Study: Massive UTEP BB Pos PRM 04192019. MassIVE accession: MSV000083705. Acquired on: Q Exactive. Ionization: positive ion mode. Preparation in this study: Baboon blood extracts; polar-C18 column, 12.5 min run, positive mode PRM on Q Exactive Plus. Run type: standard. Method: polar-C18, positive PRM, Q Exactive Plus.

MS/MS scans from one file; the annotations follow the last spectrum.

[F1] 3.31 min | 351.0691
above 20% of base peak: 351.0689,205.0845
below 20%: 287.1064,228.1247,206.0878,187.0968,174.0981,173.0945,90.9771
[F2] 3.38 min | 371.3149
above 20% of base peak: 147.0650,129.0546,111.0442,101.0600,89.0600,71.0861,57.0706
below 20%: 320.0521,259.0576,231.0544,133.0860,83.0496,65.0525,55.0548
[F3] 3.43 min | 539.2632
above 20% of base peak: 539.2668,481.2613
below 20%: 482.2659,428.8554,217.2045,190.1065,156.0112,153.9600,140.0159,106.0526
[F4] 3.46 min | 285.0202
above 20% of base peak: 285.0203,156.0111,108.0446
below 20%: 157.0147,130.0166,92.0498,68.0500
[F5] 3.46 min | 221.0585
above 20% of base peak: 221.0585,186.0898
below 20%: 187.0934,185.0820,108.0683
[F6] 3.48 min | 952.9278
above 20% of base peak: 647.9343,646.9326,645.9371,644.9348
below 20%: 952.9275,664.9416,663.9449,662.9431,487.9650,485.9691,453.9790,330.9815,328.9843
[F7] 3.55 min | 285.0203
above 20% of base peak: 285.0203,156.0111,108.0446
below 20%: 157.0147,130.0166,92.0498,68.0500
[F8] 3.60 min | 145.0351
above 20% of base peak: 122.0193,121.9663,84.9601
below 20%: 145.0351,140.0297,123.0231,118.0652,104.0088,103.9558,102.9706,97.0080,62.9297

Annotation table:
F1 (351.0691): No confident match or formula.
F2 (371.3149): Tentative: Di(2-ethylhexyl) adipate (C22H42O4, [M+H]+), CCCCC(CC)COC(=O)CCCCC(=O)OCC(CC)CCCC, or a close isomer. Class: Lipids and lipid-like molecules / Fatty Acyls.
F3 (539.2632): No annotation.
F4 (285.0202): [M+H]+ of C10H9ClN4O2S: Sulfachloropyridazine, Nc1ccc(S(=O)(=O)Nc2ccc(Cl)nn2)cc1. Class: Benzene and substituted derivatives.
Structure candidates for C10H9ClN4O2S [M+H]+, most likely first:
Sulfachloropyridazine, Nc1ccc(S(=O)(=O)Nc2ccc(Cl)nn2)cc1, p=0.91
Sulfaclozine, Nc1ccc(S(=O)(=O)Nc2cncc(Cl)n2)cc1, p=0.04
none of these, p=0.05
F5 (221.0585): Likely formula C10H9ClN4 ([M+H]+, ion C10H10ClN4+). Estimated probability 0.98.
Structure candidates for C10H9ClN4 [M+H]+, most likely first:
4-N-(6-chloropyridazin-3-yl)benzene-1,4-diamine, Nc1ccc(Nc2ccc(Cl)nn2)cc1, p=0.29
4-N-(5-chloropyrimidin-2-yl)benzene-1,4-diamine, Nc1ccc(Nc2ncc(Cl)cn2)cc1, p=0.04
Nc1ccc(Nc2nccc(Cl)n2)cc1 (in silico), p=0.03
none of these, p=0.64
F6 (952.9278): Unassigned.
F7 (285.0203): [M+H]+ of C10H9ClN4O2S: Sulfachloropyridazine, Nc1ccc(S(=O)(=O)Nc2ccc(Cl)nn2)cc1. Class: Benzene and substituted derivatives. Estimated probability 0.91.
Structure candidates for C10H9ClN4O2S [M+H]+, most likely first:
Sulfachloropyridazine, Nc1ccc(S(=O)(=O)Nc2ccc(Cl)nn2)cc1, p=0.91
Sulfaclozine, Nc1ccc(S(=O)(=O)Nc2cncc(Cl)n2)cc1, p=0.04
none of these, p=0.05
F8 (145.0351): Unknown.
